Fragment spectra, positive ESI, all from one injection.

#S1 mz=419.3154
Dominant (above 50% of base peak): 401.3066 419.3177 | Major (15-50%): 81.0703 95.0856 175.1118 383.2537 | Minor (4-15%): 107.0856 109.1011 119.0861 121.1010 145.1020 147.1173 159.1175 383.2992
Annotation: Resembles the [M+H-H2O]+ spectrum of Deoxycholic acid (CC(CCC(=O)O)C1CCC2C3CCC4CC(O)CCC4(C)C3CC(O)C12C, m/z 375.2894); the precursor differs by +C2H4O. 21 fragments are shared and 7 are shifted. Ion formula C26H43O4+. Treat the relationship as a lead only. It comes off at 4.7 min.
Annotated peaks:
  419.3177 C26H43O4+ precursor
  401.3066 C26H41O3+
  175.1118 C12H15O+
  159.1175 C12H15+
  147.1173 C11H15+
  145.1020 C11H13+
  121.1010 C9H13+
  119.0861 C9H11+
  109.1011 C8H13+
  107.0856 C8H11+
  95.0856 C7H11+
  81.0703 C6H9+

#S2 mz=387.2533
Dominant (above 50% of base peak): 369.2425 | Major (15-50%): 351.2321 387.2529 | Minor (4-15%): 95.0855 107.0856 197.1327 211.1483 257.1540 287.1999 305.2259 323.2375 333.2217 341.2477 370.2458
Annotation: Level 3: related to the [M+H-H2O]+ ion of Dehydrocholic acid, CC(CCC(=O)O)C1CCC2C3C(=O)CC4CC(=O)CCC4(C)C3CC(=O)C12C, with +H2 (+2.0157 Da). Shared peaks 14, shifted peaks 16. Ion formula C24H35O4+. Reads as two more hydrogens (a reduced form). The link is tentative. It comes off at 4.8 min.
Annotated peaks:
  387.2529 C24H35O4+ precursor
  369.2425 C24H33O3+
  351.2321 C24H31O2+
  341.2477 C23H33O2+
  333.2217 C24H29O+
  323.2375 C23H31O+
  305.2259 C23H29+
  257.1540 C17H21O2+
  211.1483 C16H19+
  197.1327 C15H17+
  107.0856 C8H11+
  95.0855 C7H11+

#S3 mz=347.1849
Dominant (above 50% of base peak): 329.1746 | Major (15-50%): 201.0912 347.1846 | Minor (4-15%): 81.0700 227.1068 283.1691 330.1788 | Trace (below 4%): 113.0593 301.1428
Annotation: The ion is C20H27O5+. Estimated probability 1.00. It comes off at 4.8 min.
Annotated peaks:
  347.1846 C20H27O5+ precursor
  329.1746 C20H25O4+
  283.1691 C19H23O2+
  227.1068 C15H15O2+
  201.0912 C13H13O2+
  81.0700 C6H9+

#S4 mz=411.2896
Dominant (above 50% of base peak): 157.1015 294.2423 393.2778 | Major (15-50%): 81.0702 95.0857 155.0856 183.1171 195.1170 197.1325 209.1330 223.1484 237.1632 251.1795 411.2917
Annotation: The ion is C27H39O3+. Estimated probability 0.96. It comes off at 4.8 min.
Annotated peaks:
  411.2917 C27H39O3+ precursor
  393.2778 C27H37O2+
  251.1795 C19H23+
  237.1632 C18H21+
  223.1484 C17H19+
  209.1330 C16H17+
  197.1325 C15H17+
  195.1170 C15H15+
  183.1171 C14H15+
  157.1015 C12H13+
  155.0856 C12H11+
  95.0857 C7H11+
  81.0702 C6H9+

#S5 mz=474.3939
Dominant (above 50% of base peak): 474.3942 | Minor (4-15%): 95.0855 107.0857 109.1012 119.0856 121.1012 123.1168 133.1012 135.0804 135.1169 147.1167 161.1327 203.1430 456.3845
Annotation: The ion is C30H52NO3+. Estimated probability 1.00. It comes off at 4.8 min.
Annotated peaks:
  474.3942 C30H52NO3+ precursor
  456.3845 C30H50NO2+
  203.1430 C14H19O+
  161.1327 C12H17+
  147.1167 C11H15+
  135.1169 C10H15+
  135.0804 C9H11O+
  133.1012 C10H13+
  123.1168 C9H15+
  121.1012 C9H13+
  119.0856 C9H11+
  109.1012 C8H13+
  107.0857 C8H11+
  95.0855 C7H11+

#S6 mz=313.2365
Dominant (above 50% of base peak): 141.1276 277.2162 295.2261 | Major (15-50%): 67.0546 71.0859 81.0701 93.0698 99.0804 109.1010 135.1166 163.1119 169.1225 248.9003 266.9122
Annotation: Tentative composition C18H33O4+. Estimated probability 0.72. It comes off at 4.8 min.
Annotated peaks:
  295.2261 C18H31O3+
  277.2162 C18H29O2+
  169.1225 C10H17O2+
  163.1119 C11H15O+
  141.1276 C9H17O+
  135.1166 C10H15+
  109.1010 C8H13+
  99.0804 C6H11O+
  93.0698 C7H9+
  81.0701 C6H9+
  71.0859 C5H11+
  67.0546 C5H7+
Candidates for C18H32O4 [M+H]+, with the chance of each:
  CCCCCC(=O)CCCC(=O)CCCCCCCC(=O)O (in silico): 0.09
  other: 0.91

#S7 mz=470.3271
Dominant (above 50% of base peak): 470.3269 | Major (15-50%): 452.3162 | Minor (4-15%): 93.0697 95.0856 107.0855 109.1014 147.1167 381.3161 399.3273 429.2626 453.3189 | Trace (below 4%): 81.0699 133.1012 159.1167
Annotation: Tentative composition C29H44NO4+. Another ion of the same compound would help confirm this. Estimated probability 0.60. It comes off at 4.8 min.
Annotated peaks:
  470.3269 C29H44NO4+ precursor
  452.3162 C29H42NO3+
  399.3273 C27H43O2+
  381.3161 C27H41O+
  159.1167 C12H15+
  147.1167 C11H15+
  133.1012 C10H13+
  109.1014 C8H13+
  107.0855 C8H11+
  95.0856 C7H11+
  93.0697 C7H9+
  81.0699 C6H9+

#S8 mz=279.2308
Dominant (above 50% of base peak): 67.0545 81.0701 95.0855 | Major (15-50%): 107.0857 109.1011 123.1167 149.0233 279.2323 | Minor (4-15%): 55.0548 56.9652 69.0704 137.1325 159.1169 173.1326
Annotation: The ion is C18H31O2+. Estimated probability 1.00. It comes off at 4.9 min.
Annotated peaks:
  279.2323 C18H31O2+ precursor
  137.1325 C10H17+
  123.1167 C9H15+
  109.1011 C8H13+
  107.0857 C8H11+
  95.0855 C7H11+
  81.0701 C6H9+
  69.0704 C5H9+
  67.0545 C5H7+
  55.0548 C4H7+

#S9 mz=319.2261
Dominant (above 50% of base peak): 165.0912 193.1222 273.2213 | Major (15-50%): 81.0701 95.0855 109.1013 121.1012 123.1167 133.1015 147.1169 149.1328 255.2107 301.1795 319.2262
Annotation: The ion is C20H31O3+. Estimated probability 1.00. It comes off at 4.9 min.
Annotated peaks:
  319.2262 C20H31O3+ precursor
  273.2213 C19H29O+
  255.2107 C19H27+
  193.1222 C12H17O2+
  165.0912 C10H13O2+
  149.1328 C11H17+
  147.1169 C11H15+
  133.1015 C10H13+
  123.1167 C9H15+
  121.1012 C9H13+
  109.1013 C8H13+
  95.0855 C7H11+
  81.0701 C6H9+

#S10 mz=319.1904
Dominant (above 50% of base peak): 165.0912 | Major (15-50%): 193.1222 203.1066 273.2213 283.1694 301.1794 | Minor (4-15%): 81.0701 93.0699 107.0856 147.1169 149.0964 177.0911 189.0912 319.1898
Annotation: The ion is C19H27O4+. Estimated probability 1.00. It comes off at 4.9 min.
Annotated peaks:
  319.1898 C19H27O4+ precursor
  301.1794 C19H25O3+
  283.1694 C19H23O2+
  203.1066 C13H15O2+
  193.1222 C12H17O2+
  189.0912 C12H13O2+
  177.0911 C11H13O2+
  165.0912 C10H13O2+
  149.0964 C10H13O+
  147.1169 C11H15+
  107.0856 C8H11+
  93.0699 C7H9+
  81.0701 C6H9+

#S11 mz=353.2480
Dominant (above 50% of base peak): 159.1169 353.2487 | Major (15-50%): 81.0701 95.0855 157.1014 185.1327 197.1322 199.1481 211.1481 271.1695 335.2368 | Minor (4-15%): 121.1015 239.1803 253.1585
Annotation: The ion is C24H33O2+. Estimated probability 0.99. It comes off at 4.9 min.
Annotated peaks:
  353.2487 C24H33O2+ precursor
  335.2368 C24H31O+
  271.1695 C18H23O2+
  253.1585 C18H21O+
  239.1803 C18H23+
  211.1481 C16H19+
  199.1481 C15H19+
  197.1322 C15H17+
  185.1327 C14H17+
  159.1169 C12H15+
  157.1014 C12H13+
  121.1015 C9H13+
  95.0855 C7H11+
  81.0701 C6H9+

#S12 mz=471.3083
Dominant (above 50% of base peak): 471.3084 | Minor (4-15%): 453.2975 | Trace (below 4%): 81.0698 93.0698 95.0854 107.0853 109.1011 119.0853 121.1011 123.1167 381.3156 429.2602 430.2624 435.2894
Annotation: The ion is C27H44NaO5+. Another ion of the same compound would help confirm this. Estimated probability 0.96. It comes off at 4.9 min.
Annotated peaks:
  471.3084 C27H44NaO5+ precursor
  453.2975 C27H42NaO4+
  429.2602 C24H38NaO5+
  123.1167 C9H15+
  121.1011 C9H13+
  119.0853 C9H11+
  109.1011 C8H13+
  107.0853 C8H11+
  95.0854 C7H11+
  93.0698 C7H9+
  81.0698 C6H9+

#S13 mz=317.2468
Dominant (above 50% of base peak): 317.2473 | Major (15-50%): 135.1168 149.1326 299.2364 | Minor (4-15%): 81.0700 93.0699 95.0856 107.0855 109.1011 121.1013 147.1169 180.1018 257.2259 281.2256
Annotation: The ion is C21H33O2+. Estimated probability 1.00. It comes off at 4.9 min.
Annotated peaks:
  317.2473 C21H33O2+ precursor
  299.2364 C21H31O+
  281.2256 C21H29+
  257.2259 C19H29+
  149.1326 C11H17+
  147.1169 C11H15+
  135.1168 C10H15+
  121.1013 C9H13+
  109.1011 C8H13+
  107.0855 C8H11+
  95.0856 C7H11+
  93.0699 C7H9+
  81.0700 C6H9+
Candidates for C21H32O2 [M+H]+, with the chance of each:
  CC(=O)C1=CCC2C3CCC4CC(O)CCC4(C)C3CCC12C: 0.23
  CC(=O)C1CC(=O)C2C3CCC4CCCCC4(C)C3CCC12C: 0.03
  other: 0.74

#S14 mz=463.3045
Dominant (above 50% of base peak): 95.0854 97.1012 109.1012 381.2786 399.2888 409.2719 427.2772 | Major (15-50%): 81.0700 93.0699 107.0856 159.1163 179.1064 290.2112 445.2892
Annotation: The ion is C27H43O6+. Estimated probability 1.00. It comes off at 4.9 min.
Annotated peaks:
  399.2888 C26H39O3+
  381.2786 C26H37O2+
  179.1064 C11H15O2+
  159.1163 C12H15+
  109.1012 C8H13+
  107.0856 C8H11+
  97.1012 C7H13+
  95.0854 C7H11+
  93.0699 C7H9+
  81.0700 C6H9+

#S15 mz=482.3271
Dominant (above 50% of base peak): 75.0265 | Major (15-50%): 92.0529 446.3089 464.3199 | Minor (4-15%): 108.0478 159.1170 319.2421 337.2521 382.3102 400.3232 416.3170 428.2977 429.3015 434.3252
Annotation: Likely formula C27H47NO4S ([M+H]+, ion C27H48NO4S+). Estimated probability 0.93. It comes off at 4.9 min.
Annotated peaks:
  464.3199 C27H46NO3S+
  446.3089 C27H44NO2S+
  434.3252 C26H44NO4+
  428.2977 C27H42NOS+
  416.3170 C26H42NO3+
  400.3232 C23H46NO2S+
  382.3102 C26H40NO+
  337.2521 C24H33O+
  319.2421 C24H31+
  159.1170 C12H15+
  108.0478 C3H10NOS+
  92.0529 C3H10NS+
  75.0265 C3H7S+
Candidates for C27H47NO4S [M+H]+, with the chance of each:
  CSCCNC(=O)CCC(C)C1CCC2C3C(O)CC4CC(O)CCC4(C)C3CC(O)C12C: 0.45
  CSCCNC(=O)CCC(C)C1CCC2C3C(O)C(O)C4CC(O)CCC4(C)C3CCC12C: 0.14
  CSCCNC(=O)CCC(C)C1C(O)CC2C3C(O)CC4CC(O)CCC4(C)C3CCC21C (in silico): 0.03
  other: 0.38

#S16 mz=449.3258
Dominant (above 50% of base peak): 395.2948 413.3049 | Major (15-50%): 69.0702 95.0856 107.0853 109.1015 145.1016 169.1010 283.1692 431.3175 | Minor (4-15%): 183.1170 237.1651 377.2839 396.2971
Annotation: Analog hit: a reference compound | CC(CCC(=O)O)C1CCC2C3C(=O)C(O)C4CC(O)CCC4(C)C3CCC12C | [M+H]+ | delta +42.0470 | +C3H6. (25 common, 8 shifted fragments) Likely C27H44O5, observed as [M+H]+. The scaffold is a hypothesis. It comes off at 4.9 min.
Annotated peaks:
  431.3175 C27H43O4+
  413.3049 C27H41O3+
  395.2948 C27H39O2+
  377.2839 C27H37O+
  183.1170 C14H15+
  169.1010 C13H13+
  145.1016 C11H13+
  109.1015 C8H13+
  107.0853 C8H11+
  95.0856 C7H11+

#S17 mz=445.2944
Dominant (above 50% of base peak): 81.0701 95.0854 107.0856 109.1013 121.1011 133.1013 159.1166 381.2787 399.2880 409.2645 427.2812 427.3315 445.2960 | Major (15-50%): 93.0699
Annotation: The ion is C27H41O5+. Estimated probability 0.99. It comes off at 5.0 min.
Annotated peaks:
  445.2960 C27H41O5+ precursor
  399.2880 C26H39O3+
  381.2787 C26H37O2+
  159.1166 C12H15+
  133.1013 C10H13+
  121.1011 C9H13+
  109.1013 C8H13+
  107.0856 C8H11+
  95.0854 C7H11+
  93.0699 C7H9+
  81.0701 C6H9+

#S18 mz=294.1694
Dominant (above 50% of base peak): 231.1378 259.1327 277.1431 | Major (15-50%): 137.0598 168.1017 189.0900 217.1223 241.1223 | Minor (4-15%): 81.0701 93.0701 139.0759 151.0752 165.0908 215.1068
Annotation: Likely formula C16H20O4 ([M+NH4]+, ion C16H24NO4+). Estimated probability 0.95. It comes off at 5.0 min.
Annotated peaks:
  277.1431 C16H21O4+
  259.1327 C16H19O3+
  241.1223 C16H17O2+
  231.1378 C15H19O2+
  217.1223 C14H17O2+
  215.1068 C14H15O2+
  168.1017 C9H14NO2+
  165.0908 C10H13O2+
  151.0752 C9H11O2+
  139.0759 C8H11O2+
  137.0598 C8H9O2+
  93.0701 C7H9+
  81.0701 C6H9+
Candidates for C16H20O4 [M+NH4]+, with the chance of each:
  CC1=C(C)C(=O)C(CCC2(C)CCC(=O)O2)=C(C)C1=O: 0.24
  CC(=CCC1=C(C)C(=O)C(C)=C(C)C1=O)CCC(=O)O: 0.16
  other: 0.60

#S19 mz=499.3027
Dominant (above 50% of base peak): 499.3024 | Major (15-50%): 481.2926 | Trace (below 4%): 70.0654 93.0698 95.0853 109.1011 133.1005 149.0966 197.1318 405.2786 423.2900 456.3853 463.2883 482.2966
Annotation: Likely formula C28H44O6 ([M+Na]+, ion C28H44NaO6+). Estimated probability 0.97. It comes off at 5.0 min.
Annotated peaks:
  499.3024 C28H44NaO6+ precursor
  481.2926 C28H42NaO5+
  423.2900 C28H39O3+
  133.1005 C10H13+
  109.1011 C8H13+
  95.0853 C7H11+

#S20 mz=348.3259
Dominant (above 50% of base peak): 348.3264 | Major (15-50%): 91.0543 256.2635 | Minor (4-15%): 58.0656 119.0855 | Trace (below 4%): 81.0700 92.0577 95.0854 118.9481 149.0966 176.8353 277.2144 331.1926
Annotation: The ion is C23H42NO+. Estimated probability 1.00. It comes off at 5.0 min.
Annotated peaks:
  348.3264 C23H42NO+ precursor
  256.2635 C16H34NO+
  119.0855 C9H11+
  91.0543 C7H7+
  58.0656 C3H8N+

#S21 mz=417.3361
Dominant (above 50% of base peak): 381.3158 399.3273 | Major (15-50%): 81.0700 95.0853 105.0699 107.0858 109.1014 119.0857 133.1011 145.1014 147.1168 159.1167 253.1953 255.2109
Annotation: The ion is C27H45O3+. Estimated probability 1.00. It comes off at 5.0 min.
Annotated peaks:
  399.3273 C27H43O2+
  381.3158 C27H41O+
  255.2109 C19H27+
  159.1167 C12H15+
  147.1168 C11H15+
  145.1014 C11H13+
  133.1011 C10H13+
  119.0857 C9H11+
  109.1014 C8H13+
  107.0858 C8H11+
  105.0699 C8H9+
  95.0853 C7H11+
  81.0700 C6H9+

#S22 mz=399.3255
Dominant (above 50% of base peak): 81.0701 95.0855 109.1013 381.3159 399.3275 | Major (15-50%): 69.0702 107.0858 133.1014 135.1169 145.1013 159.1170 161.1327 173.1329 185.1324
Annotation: The ion is C27H43O2+. Estimated probability 1.00. Co-elutes with S21, which gives this ion as a fragment: possibly formed in the source. It comes off at 5.0 min.
Annotated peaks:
  399.3275 C27H43O2+ precursor
  381.3159 C27H41O+
  185.1324 C14H17+
  173.1329 C13H17+
  161.1327 C12H17+
  159.1170 C12H15+
  145.1013 C11H13+
  135.1169 C10H15+
  133.1014 C10H13+
  109.1013 C8H13+
  107.0858 C8H11+
  95.0855 C7H11+
  81.0701 C6H9+
  69.0702 C5H9+

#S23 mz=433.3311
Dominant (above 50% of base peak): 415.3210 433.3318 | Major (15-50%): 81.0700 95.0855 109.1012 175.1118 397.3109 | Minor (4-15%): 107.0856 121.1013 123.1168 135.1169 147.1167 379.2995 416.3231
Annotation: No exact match. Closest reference: cholestan-6-oxo-3,5-diol (LMST01010126), CC(C)CCCC(C)C1CCC2C3CC(=O)C4(O)CC(O)CCC4(C)C3CCC12C ([M+H-H2O]+ 401.3414), shifted by +31.9898 (+O2). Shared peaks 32, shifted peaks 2. That gives C27H45O4+. Likely change: two more oxygens. The scaffold is a hypothesis. It comes off at 5.1 min.
Annotated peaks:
  433.3318 C27H45O4+ precursor
  415.3210 C27H43O3+
  397.3109 C27H41O2+
  175.1118 C12H15O+
  147.1167 C11H15+
  135.1169 C10H15+
  123.1168 C9H15+
  121.1013 C9H13+
  109.1012 C8H13+
  107.0856 C8H11+
  95.0855 C7H11+
  81.0700 C6H9+

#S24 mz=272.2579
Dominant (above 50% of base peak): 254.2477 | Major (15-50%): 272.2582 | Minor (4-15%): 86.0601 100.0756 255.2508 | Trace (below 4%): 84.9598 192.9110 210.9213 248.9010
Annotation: Likely formula C16H33NO2 ([M+H]+, ion C16H34NO2+). Estimated probability 0.81. It comes off at 5.1 min.
Annotated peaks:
  272.2582 C16H34NO2+ precursor
  254.2477 C16H32NO+
  100.0756 C5H10NO+
  86.0601 C4H8NO+
Candidates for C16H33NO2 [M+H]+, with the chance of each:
  CCCCCCCCCCCCN1CCOC(O)C1 (in silico): 0.11
  other: 0.89

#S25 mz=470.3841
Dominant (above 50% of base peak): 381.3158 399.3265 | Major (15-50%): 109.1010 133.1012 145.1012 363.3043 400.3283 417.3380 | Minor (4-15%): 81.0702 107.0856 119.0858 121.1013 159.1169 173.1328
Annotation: Likely formula C27H48O5 ([M+NH4]+, ion C27H52NO5+). Likely class: Steroids and steroid derivatives. Estimated probability 0.96. It comes off at 5.1 min.
Annotated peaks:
  417.3380 C27H45O3+
  399.3265 C27H43O2+
  381.3158 C27H41O+
  173.1328 C13H17+
  159.1169 C12H15+
  145.1012 C11H13+
  133.1012 C10H13+
  121.1013 C9H13+
  119.0858 C9H11+
  109.1010 C8H13+
  107.0856 C8H11+
  81.0702 C6H9+
Candidates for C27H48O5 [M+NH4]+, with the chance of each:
  5beta-Bufol, CC(CCCC(C)(O)CO)C1CCC2C3C(O)CC4CC(O)CCC4(C)C3CC(O)C12C: 0.14
  5b-Cholestane-3a,7a,12a,24,25-pentol, CC(CCC(O)C(C)(C)O)C1CCC2C3C(O)CC4CC(O)CCC4(C)C3CC(O)C12C: 0.08
  5b-Cholestane-3a,7a,12a,23R,25-pentol, CC(CC(O)CC(C)(C)O)C1CCC2C3C(O)CC4CC(O)CCC4(C)C3CC(O)C12C: 0.05
  5beta-cholestane-3alpha,7alpha,12alpha,24,26-pentol, CC(CO)C(O)CCC(C)C1CCC2C3C(O)CC4CC(O)CCC4(C)C3CC(O)C12C: 0.04
  other: 0.69

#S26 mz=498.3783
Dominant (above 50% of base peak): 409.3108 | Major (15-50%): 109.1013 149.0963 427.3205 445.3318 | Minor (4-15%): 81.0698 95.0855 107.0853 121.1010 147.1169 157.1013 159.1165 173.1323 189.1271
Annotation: Likely formula C28H48O6 ([M+NH4]+, ion C28H52NO6+). Estimated probability 0.95. It comes off at 5.1 min.
Annotated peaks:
  445.3318 C28H45O4+
  427.3205 C28H43O3+
  409.3108 C28H41O2+
  189.1271 C13H17O+
  173.1323 C13H17+
  159.1165 C12H15+
  157.1013 C12H13+
  149.0963 C10H13O+
  147.1169 C11H15+
  121.1010 C9H13+
  109.1013 C8H13+
  107.0853 C8H11+
  95.0855 C7H11+
  81.0698 C6H9+
Candidates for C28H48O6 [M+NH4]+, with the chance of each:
  CC(C)C(CCC(C)C1CCC2C3C(O)CC4CC(O)C(O)CC4(C)C3CC(O)C12C)C(=O)O: 0.06
  CC(CCC(C)(O)C(C)C(=O)O)C1CCC2C3C(O)CC4CC(O)CCC4(C)C3CC(O)C12C: 0.04
  other: 0.90

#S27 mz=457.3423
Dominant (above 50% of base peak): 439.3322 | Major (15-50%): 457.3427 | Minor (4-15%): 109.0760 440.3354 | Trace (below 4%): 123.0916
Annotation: Likely formula C28H44N2O3 ([M+H]+, ion C28H45N2O3+). Estimated probability 0.91. It comes off at 5.1 min.
Annotated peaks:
  457.3427 C28H45N2O3+ precursor
  439.3322 C28H43N2O2+
  109.0760 C6H9N2+

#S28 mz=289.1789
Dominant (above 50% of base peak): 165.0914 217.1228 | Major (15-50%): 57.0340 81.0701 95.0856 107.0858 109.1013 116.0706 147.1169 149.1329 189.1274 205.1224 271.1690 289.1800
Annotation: The ion is C18H25O3+. Estimated probability 0.97. It comes off at 5.1 min.
Annotated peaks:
  289.1800 C18H25O3+ precursor
  271.1690 C18H23O2+
  217.1228 C14H17O2+
  205.1224 C13H17O2+
  189.1274 C13H17O+
  165.0914 C10H13O2+
  149.1329 C11H17+
  147.1169 C11H15+
  109.1013 C8H13+
  107.0858 C8H11+
  95.0856 C7H11+
  81.0701 C6H9+
  57.0340 C3H5O+

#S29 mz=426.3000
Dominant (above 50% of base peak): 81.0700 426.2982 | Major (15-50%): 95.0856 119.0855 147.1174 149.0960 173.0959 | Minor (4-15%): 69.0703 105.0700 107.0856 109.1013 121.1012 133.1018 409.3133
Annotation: The ion is C27H40NO3+. Estimated probability 0.96. It comes off at 5.1 min.
Annotated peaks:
  426.2982 C27H40NO3+ precursor
  173.0959 C12H13O+
  149.0960 C10H13O+
  147.1174 C11H15+
  133.1018 C10H13+
  121.1012 C9H13+
  119.0855 C9H11+
  109.1013 C8H13+
  107.0856 C8H11+
  105.0700 C8H9+
  95.0856 C7H11+
  81.0700 C6H9+
  69.0703 C5H9+

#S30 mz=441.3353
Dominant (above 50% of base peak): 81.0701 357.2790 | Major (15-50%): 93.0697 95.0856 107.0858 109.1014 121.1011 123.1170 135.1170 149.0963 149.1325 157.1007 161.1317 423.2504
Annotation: The ion is C29H45O3+. Estimated probability 0.99. It comes off at 5.1 min.
Annotated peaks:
  357.2790 C24H37O2+
  161.1317 C12H17+
  157.1007 C12H13+
  149.1325 C11H17+
  149.0963 C10H13O+
  135.1170 C10H15+
  123.1170 C9H15+
  121.1011 C9H13+
  109.1014 C8H13+
  107.0858 C8H11+
  95.0856 C7H11+
  93.0697 C7H9+
  81.0701 C6H9+
Candidates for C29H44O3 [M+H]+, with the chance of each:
  Vatiquinone, CC(C)=CCCC(C)=CCCC(C)=CCCC(C)(O)CCC1=C(C)C(=O)C(C)=C(C)C1=O: 0.15
  C=C1C(=CC=C2CCCC3(C)C(C(C)CCCC=CC(C)(C)O)=CCC23)CC(O)CC1O: 0.06
  other: 0.79

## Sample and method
Sample origin: Rattus norvegicus
Acquired on: maXis
Method: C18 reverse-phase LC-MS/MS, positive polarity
Material: feces
Title: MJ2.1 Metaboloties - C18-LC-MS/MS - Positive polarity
Tags: MJ2.1 metabolites
